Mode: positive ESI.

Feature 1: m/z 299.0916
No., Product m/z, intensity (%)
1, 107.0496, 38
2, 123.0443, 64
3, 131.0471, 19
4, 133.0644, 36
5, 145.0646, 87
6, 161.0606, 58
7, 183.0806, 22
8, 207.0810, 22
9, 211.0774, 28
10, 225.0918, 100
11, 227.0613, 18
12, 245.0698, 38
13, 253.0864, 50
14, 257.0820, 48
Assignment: Ion formula C17H15O5+; adduct and structure open. Estimated probability 1.00. Retention time: 217 s.
Structure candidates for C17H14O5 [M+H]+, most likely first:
Eutypoid D, O=C1OCC(Cc2ccc(O)cc2)=C1c1cc(O)cc(O)c1, p=19%
O=C1C=C(c2ccc(O)cc2O)C(Cc2ccc(O)cc2)O1, p=8%
O=C1OC(Cc2ccc(O)cc2)C(c2ccc(O)cc2)=C1O, p=5%
O=C1OCC(Cc2cc(O)cc(O)c2)=C1c1ccc(O)cc1, p=5%
Ornatipolide, O=C1Cc2ccc(cc2)Oc2cc(ccc2O)CCOC1=O, p=4%
not listed, p=59%
Peak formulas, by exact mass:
m/z 257.0820 C15H13O4+
m/z 253.0864 C16H13O3+
m/z 225.0918 C15H13O2+
m/z 207.0810 C15H11O+
m/z 183.0806 C13H11O+
m/z 161.0606 C10H9O2+
m/z 145.0646 C10H9O+
m/z 133.0644 C9H9O+
m/z 107.0496 C7H7O+

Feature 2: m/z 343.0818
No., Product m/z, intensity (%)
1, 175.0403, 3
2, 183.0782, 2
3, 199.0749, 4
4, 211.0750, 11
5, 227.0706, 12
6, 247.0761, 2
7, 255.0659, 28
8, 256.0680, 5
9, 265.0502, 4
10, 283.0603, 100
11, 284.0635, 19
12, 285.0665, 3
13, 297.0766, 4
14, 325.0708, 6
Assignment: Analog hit: methyl 2-(2,6-dihydroxy-4-methylbenzoyl)-3-hydroxy-5-methoxybenzoate | COC(=O)c1cc(OC)cc(O)c1C(=O)c1c(O)cc(C)cc1O | [M+H-H2O]+ | delta +27.9949 | +CO. Ion formula C18H15O7+. Treat the relationship as a lead only. Retention time: 216 s.
Peak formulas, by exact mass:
m/z 283.0603 C16H11O5+
m/z 255.0659 C15H11O4+
m/z 227.0706 C14H11O3+
m/z 199.0749 C13H11O2+

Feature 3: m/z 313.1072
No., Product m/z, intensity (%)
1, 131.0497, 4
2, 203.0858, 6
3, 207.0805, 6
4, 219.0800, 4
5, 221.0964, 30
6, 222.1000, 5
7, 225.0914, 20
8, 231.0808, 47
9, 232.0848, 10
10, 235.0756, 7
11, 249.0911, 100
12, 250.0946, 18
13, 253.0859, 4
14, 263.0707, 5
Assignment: Ion formula C18H17O5+; adduct and structure open. Estimated probability 1.00. Retention time: 220 s.
Peak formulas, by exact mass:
m/z 263.0707 C17H11O3+
m/z 253.0859 C16H13O3+
m/z 249.0911 C17H13O2+
m/z 235.0756 C16H11O2+
m/z 231.0808 C17H11O+
m/z 225.0914 C15H13O2+
m/z 221.0964 C16H13O+
m/z 219.0800 C16H11O+
m/z 207.0805 C15H11O+
m/z 203.0858 C16H11+
m/z 131.0497 C9H7O+

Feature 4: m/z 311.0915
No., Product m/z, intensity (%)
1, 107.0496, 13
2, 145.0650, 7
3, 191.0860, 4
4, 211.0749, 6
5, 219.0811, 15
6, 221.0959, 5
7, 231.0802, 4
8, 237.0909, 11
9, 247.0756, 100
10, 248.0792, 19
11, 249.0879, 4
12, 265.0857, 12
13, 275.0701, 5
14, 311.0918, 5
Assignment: Likely formula C18H14O5 ([M+H]+, ion C18H15O5+). Estimated probability 0.88. Retention time: 213 s.
Peak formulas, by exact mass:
m/z 311.0918 C18H15O5+ precursor
m/z 275.0701 C18H11O3+
m/z 265.0857 C17H13O3+
m/z 247.0756 C17H11O2+
m/z 237.0909 C16H13O2+
m/z 221.0959 C16H13O+
m/z 219.0811 C16H11O+
m/z 211.0749 C14H11O2+
m/z 191.0860 C15H11+
m/z 145.0650 C10H9O+
m/z 107.0496 C7H7O+

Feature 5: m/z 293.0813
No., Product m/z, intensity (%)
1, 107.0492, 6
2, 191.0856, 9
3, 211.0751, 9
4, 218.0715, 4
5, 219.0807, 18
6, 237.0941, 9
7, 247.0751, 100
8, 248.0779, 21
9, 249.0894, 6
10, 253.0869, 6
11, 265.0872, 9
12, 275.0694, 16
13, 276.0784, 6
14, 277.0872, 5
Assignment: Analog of Dihydrotanshinone i (Cc1cccc2c3c(ccc12)C1=C(C(=O)C3=O)C(C)CO1); mass difference +13.9793, +O -H2. Ion C18H13O4+, neutral C18H12O4. The link is tentative. Retention time: 214 s.
Peak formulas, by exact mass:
m/z 275.0694 C18H11O3+
m/z 265.0872 C17H13O3+
m/z 247.0751 C17H11O2+
m/z 219.0807 C16H11O+
m/z 191.0856 C15H11+

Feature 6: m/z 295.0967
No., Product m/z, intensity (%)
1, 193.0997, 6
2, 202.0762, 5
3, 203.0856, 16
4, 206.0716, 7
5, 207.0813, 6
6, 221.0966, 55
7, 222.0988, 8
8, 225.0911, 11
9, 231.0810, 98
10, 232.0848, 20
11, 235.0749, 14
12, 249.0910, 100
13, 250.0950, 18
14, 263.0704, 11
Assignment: Ion formula C18H15O4+; adduct and structure open. Estimated probability 1.00. Retention time: 220 s.
Peak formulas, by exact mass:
m/z 263.0704 C17H11O3+
m/z 249.0910 C17H13O2+
m/z 235.0749 C16H11O2+
m/z 231.0810 C17H11O+
m/z 225.0911 C15H13O2+
m/z 221.0966 C16H13O+
m/z 207.0813 C15H11O+
m/z 203.0856 C16H11+

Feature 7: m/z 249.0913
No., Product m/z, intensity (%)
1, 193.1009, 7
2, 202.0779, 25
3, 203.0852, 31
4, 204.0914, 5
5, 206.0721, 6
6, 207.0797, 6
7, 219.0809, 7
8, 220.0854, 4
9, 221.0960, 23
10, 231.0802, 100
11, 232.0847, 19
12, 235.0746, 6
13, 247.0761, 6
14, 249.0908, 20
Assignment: Ion formula C17H13O2+; adduct and structure open. Estimated probability 1.00. Retention time: 220 s.
Peak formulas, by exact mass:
m/z 249.0908 C17H13O2+ precursor
m/z 235.0746 C16H11O2+
m/z 231.0802 C17H11O+
m/z 221.0960 C16H13O+
m/z 219.0809 C16H11O+
m/z 207.0797 C15H11O+
m/z 203.0852 C16H11+
m/z 202.0779 C16H10+•
m/z 193.1009 C15H13+

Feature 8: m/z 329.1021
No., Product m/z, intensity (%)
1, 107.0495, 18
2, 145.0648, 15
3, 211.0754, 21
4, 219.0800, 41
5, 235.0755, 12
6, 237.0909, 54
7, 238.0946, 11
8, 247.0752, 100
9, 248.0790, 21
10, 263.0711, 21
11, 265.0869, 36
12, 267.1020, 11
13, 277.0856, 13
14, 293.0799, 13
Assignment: Likely formula C18H16O6 ([M+H]+, ion C18H17O6+). Estimated probability 0.91. Retention time: 214 s.
Peak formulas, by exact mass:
m/z 293.0799 C18H13O4+
m/z 267.1020 C17H15O3+
m/z 265.0869 C17H13O3+
m/z 263.0711 C17H11O3+
m/z 247.0752 C17H11O2+
m/z 237.0909 C16H13O2+
m/z 235.0755 C16H11O2+
m/z 219.0800 C16H11O+
m/z 211.0754 C14H11O2+
m/z 145.0648 C10H9O+
m/z 107.0495 C7H7O+

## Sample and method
Species: Ceratotherium simum simum
Instrument: maXis
Study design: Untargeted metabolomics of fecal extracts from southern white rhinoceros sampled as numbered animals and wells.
Material: feces
Extract: methanol
Method: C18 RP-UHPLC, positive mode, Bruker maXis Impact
Study: SD Zoo - TheWilds - Maxis
